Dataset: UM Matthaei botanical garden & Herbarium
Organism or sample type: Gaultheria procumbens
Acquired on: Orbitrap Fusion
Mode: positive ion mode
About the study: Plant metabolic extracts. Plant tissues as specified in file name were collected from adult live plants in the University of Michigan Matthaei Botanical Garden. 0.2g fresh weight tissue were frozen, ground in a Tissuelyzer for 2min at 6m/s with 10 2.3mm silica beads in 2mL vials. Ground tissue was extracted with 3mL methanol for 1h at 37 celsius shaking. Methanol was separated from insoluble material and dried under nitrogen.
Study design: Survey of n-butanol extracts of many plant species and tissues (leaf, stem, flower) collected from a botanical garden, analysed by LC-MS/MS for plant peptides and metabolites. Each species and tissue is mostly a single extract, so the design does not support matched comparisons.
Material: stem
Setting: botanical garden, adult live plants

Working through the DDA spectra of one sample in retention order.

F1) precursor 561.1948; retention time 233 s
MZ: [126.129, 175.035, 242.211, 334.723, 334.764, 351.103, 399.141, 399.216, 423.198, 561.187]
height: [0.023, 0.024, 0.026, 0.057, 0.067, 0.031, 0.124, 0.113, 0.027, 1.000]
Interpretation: Not annotated.

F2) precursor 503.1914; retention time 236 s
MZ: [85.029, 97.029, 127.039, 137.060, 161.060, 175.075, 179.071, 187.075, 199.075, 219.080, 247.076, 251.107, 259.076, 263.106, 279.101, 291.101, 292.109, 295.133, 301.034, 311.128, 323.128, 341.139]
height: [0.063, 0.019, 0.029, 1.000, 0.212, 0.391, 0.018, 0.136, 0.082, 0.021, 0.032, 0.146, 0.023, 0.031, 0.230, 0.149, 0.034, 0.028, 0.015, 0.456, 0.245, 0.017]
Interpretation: Ion formula C26H31O10+; adduct and structure open. Estimated probability 1.00.
Annotated peaks: 85.029 = C4H5O2+; 137.060 = C8H9O2+; 161.060 = C10H9O2+; 175.075 = C11H11O2+; 187.075 = C12H11O2+; 199.075 = C13H11O2+; 251.107 = C17H15O2+; 279.101 = C18H15O3+; 291.101 = C19H15O3+; 311.128 = C19H19O4+; 323.128 = C20H19O4+

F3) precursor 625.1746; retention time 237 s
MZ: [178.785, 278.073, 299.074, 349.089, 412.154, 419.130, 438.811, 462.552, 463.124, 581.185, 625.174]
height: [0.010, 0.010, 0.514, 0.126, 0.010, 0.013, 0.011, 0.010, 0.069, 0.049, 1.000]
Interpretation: Ion C26H34NaO16+, likely [M+Na]+ of C26H34O16; structure open. Estimated probability 0.91.
Annotated peaks: 299.074 = C11H16NaO8+; 349.089 = C15H18NaO8+; 463.124 = C22H23O11+; 581.185 = C25H34NaO14+ loss of CO2; 625.174 = C26H34NaO16+ (precursor)

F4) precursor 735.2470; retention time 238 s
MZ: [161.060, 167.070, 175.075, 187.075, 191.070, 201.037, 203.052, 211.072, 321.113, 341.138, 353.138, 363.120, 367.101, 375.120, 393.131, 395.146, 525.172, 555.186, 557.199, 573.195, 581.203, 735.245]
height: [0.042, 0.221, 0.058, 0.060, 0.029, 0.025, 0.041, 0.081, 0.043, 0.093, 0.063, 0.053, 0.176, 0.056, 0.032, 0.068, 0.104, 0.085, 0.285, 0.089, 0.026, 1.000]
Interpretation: Ion C33H44NaO17+, likely [M+Na]+ of C33H44O17; structure open. Class: 2-arylbenzofuran flavonoids. Estimated probability 0.96.
Candidates for C33H44O17 [M+Na]+, with the chance of each: COc1cc(C2Oc3c(OC)cc(C=CCOC4OC(CO)C(O)C(O)C4O)cc3C2CO)cc(OC)c1OC1OC(CO)C(O)C(O)C1O: 0.13; COc1cc(C2Oc3c(OC)cc(C=CCOC4OC(CO)C(O)C(O)C4O)cc3C2COC2OC(CO)C(O)C(O)C2O)cc(OC)c1O (in silico): 0.06; none of these: 0.81
Annotated peaks: 161.060 = C10H9O2+; 167.070 = C9H11O3+; 175.075 = C11H11O2+; 187.075 = C12H11O2+; 191.070 = C11H11O3+; 201.037 = C6H10NaO6+; 203.052 = C6H12NaO6+; 211.072 = C12H12NaO2+; 321.113 = C20H17O4+; 341.138 = C20H21O5+; 363.120 = C20H20NaO5+; 375.120 = C21H20NaO5+; 395.146 = C21H24NaO6+; 525.172 = C26H30NaO10+; 555.186 = C27H32NaO11+; 573.195 = C27H34NaO12+; 735.245 = C33H44NaO17+ (precursor)

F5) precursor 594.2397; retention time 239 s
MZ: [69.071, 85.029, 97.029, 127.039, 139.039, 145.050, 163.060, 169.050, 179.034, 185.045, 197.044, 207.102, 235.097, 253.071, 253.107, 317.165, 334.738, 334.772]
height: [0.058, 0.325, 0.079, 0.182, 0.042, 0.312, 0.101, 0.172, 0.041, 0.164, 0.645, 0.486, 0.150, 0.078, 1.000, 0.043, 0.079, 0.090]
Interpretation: Ion C25H40NO15+, likely [M+NH4]+ of C25H36O15; structure open. Estimated probability 0.72.
Annotated peaks: 69.071 = C5H9+; 85.029 = C4H5O2+; 97.029 = C5H5O2+; 127.039 = C6H7O3+; 139.039 = C7H7O3+; 145.050 = C6H9O4+; 163.060 = C6H11O5+; 169.050 = C8H9O4+; 179.034 = C9H7O4+; 185.045 = C8H9O5+; 197.044 = C9H9O5+; 207.102 = C12H15O3+; 235.097 = C13H15O4+; 253.071 = C12H13O6+; 253.107 = C13H17O5+

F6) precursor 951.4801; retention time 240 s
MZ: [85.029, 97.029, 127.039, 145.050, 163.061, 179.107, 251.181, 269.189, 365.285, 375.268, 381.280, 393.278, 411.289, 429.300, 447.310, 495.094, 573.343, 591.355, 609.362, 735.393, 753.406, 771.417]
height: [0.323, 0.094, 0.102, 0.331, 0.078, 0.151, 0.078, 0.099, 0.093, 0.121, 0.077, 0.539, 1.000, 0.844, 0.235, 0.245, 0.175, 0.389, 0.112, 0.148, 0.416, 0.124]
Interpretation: Ion C45H75O21+, likely [M+H]+ of C45H74O21; structure open. Class: Steroids and steroid derivatives. Estimated probability 0.92.
Candidates for C45H74O21 [M+H]+, with the chance of each: CC(CCC1(O)OC2CC3C4CCC5CC(OC6OC(CO)C(OC7OC(CO)C(O)C(O)C7O)C(O)C6O)C(O)CC5(C)C4CC(=O)C3(C)C2C1C)COC1OC(CO)C(O)C(O)C1O: 0.05; C=C(CCC1(O)OC2CC3C4CCC5CC(OC6OC(CO)C(O)C(O)C6OC6OC(CO)C(O)C(O)C6O)CC(O)C5(C)C4CC(O)C3(C)C2C1C)COC1OC(CO)C(O)C(O)C1O (in silico): 0.04; C=C(CCC1(O)OC2CC3C4CCC5(O)CC(OC6OC(CO)C(OC7OC(CO)C(O)C(O)C7O)C(O)C6O)CC(O)C5(C)C4CCC3(C)C2C1C)COC1OC(CO)C(O)C(O)C1O (in silico): 0.03; none of these: 0.88
Annotated peaks: 85.029 = C4H5O2+; 97.029 = C5H5O2+; 127.039 = C6H7O3+; 145.050 = C6H9O4+; 163.061 = C6H11O5+; 179.107 = C11H15O2+; 251.181 = C19H23+; 269.189 = C19H25O+; 365.285 = C26H37O+; 375.268 = C27H35O+; 381.280 = C26H37O2+; 393.278 = C27H37O2+; 411.289 = C27H39O3+; 429.300 = C27H41O4+; 447.310 = C27H43O5+; 495.094 = C25H19O11+; 573.343 = C33H49O8+; 591.355 = C33H51O9+; 609.362 = C33H53O10+; 753.406 = C39H61O14+; 771.417 = C39H63O15+

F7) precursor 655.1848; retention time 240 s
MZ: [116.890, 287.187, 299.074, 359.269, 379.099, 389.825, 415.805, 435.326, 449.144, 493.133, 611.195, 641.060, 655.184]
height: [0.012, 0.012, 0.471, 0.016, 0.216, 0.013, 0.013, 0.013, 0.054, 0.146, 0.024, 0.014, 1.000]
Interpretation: Ion C27H36NaO17+, likely [M+Na]+ of C27H36O17; structure open. Estimated probability 0.97.
Annotated peaks: 299.074 = C11H16NaO8+; 379.099 = C16H20NaO9+; 493.133 = C21H26NaO12+; 611.195 = C26H36NaO15+ loss of CO2; 655.184 = C27H36NaO17+ (precursor)

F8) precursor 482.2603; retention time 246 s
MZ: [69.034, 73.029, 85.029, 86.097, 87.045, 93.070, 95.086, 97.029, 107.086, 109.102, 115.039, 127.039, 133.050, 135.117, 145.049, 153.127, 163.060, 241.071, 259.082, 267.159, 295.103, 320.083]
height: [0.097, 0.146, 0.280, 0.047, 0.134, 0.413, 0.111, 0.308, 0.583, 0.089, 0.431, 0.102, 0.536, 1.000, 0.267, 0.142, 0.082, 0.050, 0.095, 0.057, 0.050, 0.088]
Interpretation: Ion C21H40NO11+, likely [M+NH4]+ of C21H36O11; structure open. Class: Prenol lipids. Estimated probability 0.98.
Annotated peaks: 69.034 = C4H5O+; 73.029 = C3H5O2+; 85.029 = C4H5O2+; 87.045 = C4H7O2+; 93.070 = C7H9+; 95.086 = C7H11+; 97.029 = C5H5O2+; 107.086 = C8H11+; 109.102 = C8H13+; 115.039 = C5H7O3+; 127.039 = C6H7O3+; 133.050 = C5H9O4+; 135.117 = C10H15+; 145.049 = C6H9O4+; 153.127 = C10H17O+; 163.060 = C6H11O5+; 241.071 = C11H13O6+; 259.082 = C11H15O7+; 295.103 = C11H19O9+
